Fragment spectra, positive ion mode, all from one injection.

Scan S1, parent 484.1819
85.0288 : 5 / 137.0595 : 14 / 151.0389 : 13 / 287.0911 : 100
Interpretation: C22H30NO11+; most likely C22H26O11 as [M+NH4]+. No structure assigned. Eluted at 4.2 min.
Peaks:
85.0288 C4H5O2+
137.0595 C8H9O2+
151.0389 C8H7O3+
287.0911 C16H15O5+ loss of C6H15NO6

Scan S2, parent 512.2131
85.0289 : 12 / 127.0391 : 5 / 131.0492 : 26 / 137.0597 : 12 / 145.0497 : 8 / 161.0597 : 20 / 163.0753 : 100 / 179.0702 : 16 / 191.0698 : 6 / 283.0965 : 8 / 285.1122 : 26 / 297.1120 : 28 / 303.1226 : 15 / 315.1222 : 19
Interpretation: C24H34NO11+; most likely C24H30O11 as [M+NH4]+. No structure assigned. Eluted at 4.3 min.
Peaks:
85.0289 C4H5O2+
127.0391 C6H7O3+
131.0492 C9H7O+
137.0597 C8H9O2+
145.0497 C6H9O4+
161.0597 C10H9O2+
163.0753 C10H11O2+
179.0702 C10H11O3+
191.0698 C11H11O3+
285.1122 C17H17O4+
303.1226 C17H19O5+
315.1222 C18H19O5+ loss of C6H15NO6

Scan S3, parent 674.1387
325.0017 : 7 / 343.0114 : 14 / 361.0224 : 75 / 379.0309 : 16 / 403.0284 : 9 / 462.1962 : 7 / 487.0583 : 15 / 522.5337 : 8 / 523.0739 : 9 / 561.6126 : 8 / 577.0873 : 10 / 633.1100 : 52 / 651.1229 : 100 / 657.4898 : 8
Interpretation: Unknown. Eluted at 4.3 min.

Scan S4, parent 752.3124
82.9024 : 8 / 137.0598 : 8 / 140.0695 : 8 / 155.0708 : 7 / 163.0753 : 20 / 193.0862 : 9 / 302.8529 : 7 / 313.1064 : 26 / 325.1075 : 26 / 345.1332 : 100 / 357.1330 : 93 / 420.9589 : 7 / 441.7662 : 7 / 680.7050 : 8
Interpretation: C36H50NO16+; most likely C36H46O16 as [M+NH4]+. No structure assigned. Eluted at 4.3 min.
Peaks:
137.0598 C8H9O2+
155.0708 C8H11O3+
163.0753 C10H11O2+
193.0862 C11H13O3+
313.1064 C18H17O5+
325.1075 C19H17O5+
345.1332 C19H21O6+
357.1330 C20H21O6+

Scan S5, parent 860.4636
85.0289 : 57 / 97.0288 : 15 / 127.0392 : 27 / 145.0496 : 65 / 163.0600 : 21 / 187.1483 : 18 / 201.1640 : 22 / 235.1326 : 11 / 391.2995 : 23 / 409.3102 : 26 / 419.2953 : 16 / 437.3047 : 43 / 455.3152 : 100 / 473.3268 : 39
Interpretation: C42H70NO17+; most likely C42H66O17 as [M+NH4]+. No structure assigned. Likely class: Prenol lipids. Eluted at 4.7 min.
Peaks:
85.0289 C4H5O2+
97.0288 C5H5O2+
127.0392 C6H7O3+
145.0496 C6H9O4+
163.0600 C6H11O5+
187.1483 C14H19+
201.1640 C15H21+
235.1326 C14H19O3+
391.2995 C28H39O+
409.3102 C28H41O2+
419.2953 C29H39O2+
437.3047 C29H41O3+
455.3152 C29H43O4+
473.3268 C29H45O5+

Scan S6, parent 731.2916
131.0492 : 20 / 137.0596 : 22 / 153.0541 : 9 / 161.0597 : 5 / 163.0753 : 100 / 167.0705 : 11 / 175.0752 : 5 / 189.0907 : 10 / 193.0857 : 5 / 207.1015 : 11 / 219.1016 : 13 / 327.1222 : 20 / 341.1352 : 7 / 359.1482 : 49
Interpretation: Ion formula C37H47O15+; adduct and structure open. Eluted at 4.8 min.
Peaks:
131.0492 C9H7O+
137.0596 C8H9O2+
153.0541 C8H9O3+
161.0597 C10H9O2+
163.0753 C10H11O2+
167.0705 C9H11O3+
175.0752 C11H11O2+
189.0907 C12H13O2+
193.0857 C11H13O3+
207.1015 C12H15O3+
219.1016 C13H15O3+
327.1222 C19H19O5+
359.1482 C20H23O6+

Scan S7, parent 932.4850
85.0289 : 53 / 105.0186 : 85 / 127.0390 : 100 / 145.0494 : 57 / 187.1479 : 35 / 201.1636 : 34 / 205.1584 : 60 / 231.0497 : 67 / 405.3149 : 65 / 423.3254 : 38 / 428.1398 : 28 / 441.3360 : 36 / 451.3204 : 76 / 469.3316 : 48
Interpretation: Ion formula C45H74NO19+; adduct and structure open. Eluted at 4.9 min.
Peaks:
85.0289 C4H5O2+
105.0186 C3H5O4+
127.0390 C6H7O3+
145.0494 C6H9O4+
187.1479 C14H19+
201.1636 C15H21+
205.1584 C14H21O+
231.0497 C9H11O7+
405.3149 C29H41O+
423.3254 C29H43O2+
428.1398 C15H26NO13+
441.3360 C29H45O3+
451.3204 C30H43O3+
469.3316 C30H45O4+

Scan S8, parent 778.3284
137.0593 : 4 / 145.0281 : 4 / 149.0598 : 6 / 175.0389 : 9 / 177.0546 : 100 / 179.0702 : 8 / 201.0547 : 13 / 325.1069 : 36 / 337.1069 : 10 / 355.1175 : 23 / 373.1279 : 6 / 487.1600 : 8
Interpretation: C38H52NO16+; most likely C38H48O16 as [M+NH4]+. No structure assigned. Likely class: Lignan glycosides. Eluted at 5.1 min.
Peaks:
137.0593 C8H9O2+
145.0281 C9H5O2+
149.0598 C9H9O2+
175.0389 C10H7O3+
177.0546 C10H9O3+
179.0702 C10H11O3+
201.0547 C12H9O3+
325.1069 C19H17O5+
337.1069 C20H17O5+
355.1175 C20H19O6+
373.1279 C20H21O7+
487.1600 C25H27O10+

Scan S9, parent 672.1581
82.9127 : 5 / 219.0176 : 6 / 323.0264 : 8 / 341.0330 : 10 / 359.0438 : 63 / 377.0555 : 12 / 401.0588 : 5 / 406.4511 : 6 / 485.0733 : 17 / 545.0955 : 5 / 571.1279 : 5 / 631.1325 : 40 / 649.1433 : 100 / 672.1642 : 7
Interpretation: No confident match or formula. Eluted at 5.3 min.

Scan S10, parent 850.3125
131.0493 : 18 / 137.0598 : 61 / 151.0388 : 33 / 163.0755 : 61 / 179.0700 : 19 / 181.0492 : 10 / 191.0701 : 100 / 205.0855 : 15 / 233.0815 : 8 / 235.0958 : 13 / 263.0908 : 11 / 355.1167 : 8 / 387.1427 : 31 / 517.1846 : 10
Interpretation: C40H52NO19+; most likely C40H48O19 as [M+NH4]+. No structure assigned. Eluted at 5.4 min.
Peaks:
131.0493 C9H7O+
137.0598 C8H9O2+
151.0388 C8H7O3+
163.0755 C10H11O2+
179.0700 C10H11O3+
181.0492 C9H9O4+
191.0701 C11H11O3+
205.0855 C12H13O3+
233.0815 C13H13O4+
235.0958 C13H15O4+
263.0908 C14H15O5+
355.1167 C20H19O6+
387.1427 C21H23O7+
517.1846 C30H29O8+

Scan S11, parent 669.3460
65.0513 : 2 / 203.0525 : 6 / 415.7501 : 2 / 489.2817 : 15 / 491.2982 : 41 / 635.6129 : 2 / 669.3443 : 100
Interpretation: C32H54NaO13+; most likely C32H54O13 as [M+Na]+. No structure assigned. Likely class: Prenol lipids. Eluted at 5.6 min.
Structure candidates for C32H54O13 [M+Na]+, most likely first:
Lyciumoside VIII, C=CC(C)(CCC=C(C)CCC=C(C)C(O)CC=C(C)COC1OC(CO)C(O)C(O)C1O)OC1OC(CO)C(O)C(O)C1O (10%)
other (90%)
Peaks:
203.0525 C6H12NaO6+
489.2817 C26H42NaO7+ loss of C6H12O6
669.3443 C32H54NaO13+ (precursor)

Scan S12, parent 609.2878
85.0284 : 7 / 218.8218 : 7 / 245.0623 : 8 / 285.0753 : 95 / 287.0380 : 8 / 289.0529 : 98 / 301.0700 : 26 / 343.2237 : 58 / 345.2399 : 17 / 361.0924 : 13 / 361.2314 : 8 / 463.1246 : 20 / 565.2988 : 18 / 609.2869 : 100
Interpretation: C29H46NaO12+; most likely C29H46O12 as [M+Na]+. No structure assigned. Eluted at 5.6 min.
Peaks:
85.0284 C4H5O2+
245.0623 C8H14NaO7+
285.0753 C16H13O5+
287.0380 C9H12NaO9+
289.0529 C9H14NaO9+
301.0700 C16H13O6+
343.2237 C20H32NaO3+
345.2399 C20H34NaO3+
565.2988 C28H46NaO10+ loss of CO2
609.2869 C29H46NaO12+ (precursor)

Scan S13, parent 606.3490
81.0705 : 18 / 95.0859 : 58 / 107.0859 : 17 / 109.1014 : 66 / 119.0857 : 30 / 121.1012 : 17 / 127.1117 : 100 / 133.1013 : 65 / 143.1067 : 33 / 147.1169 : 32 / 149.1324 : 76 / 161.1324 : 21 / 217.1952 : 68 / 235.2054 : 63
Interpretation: C29H52NO12+; most likely C29H48O12 as [M+NH4]+. No structure assigned. Likely class: Prenol lipids. Eluted at 5.7 min.
Peaks:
81.0705 C6H9+
95.0859 C7H11+
107.0859 C8H11+
109.1014 C8H13+
119.0857 C9H11+
121.1012 C9H13+
127.1117 C8H15O+
133.1013 C10H13+
143.1067 C8H15O2+
147.1169 C11H15+
149.1324 C11H17+
161.1324 C12H17+
217.1952 C16H25+
235.2054 C16H27O+

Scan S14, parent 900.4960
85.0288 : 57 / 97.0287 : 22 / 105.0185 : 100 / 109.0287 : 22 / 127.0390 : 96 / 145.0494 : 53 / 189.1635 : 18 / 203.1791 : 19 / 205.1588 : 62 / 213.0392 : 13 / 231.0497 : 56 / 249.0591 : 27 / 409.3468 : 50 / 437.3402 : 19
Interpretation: C45H74NO17+; most likely C45H70O17 as [M+NH4]+. No structure assigned. Eluted at 6.1 min.
Peaks:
85.0288 C4H5O2+
97.0287 C5H5O2+
105.0185 C3H5O4+
109.0287 C6H5O2+
127.0390 C6H7O3+
145.0494 C6H9O4+
189.1635 C14H21+
203.1791 C15H23+
205.1588 C14H21O+
213.0392 C9H9O6+
231.0497 C9H11O7+
409.3468 C29H45O+
437.3402 C30H45O2+

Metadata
Organism or sample type: Pycnanthemum tenuifolium
Acquired on: Orbitrap Fusion
Run details: setting: botanical garden, adult live plants; material: flower
Dataset: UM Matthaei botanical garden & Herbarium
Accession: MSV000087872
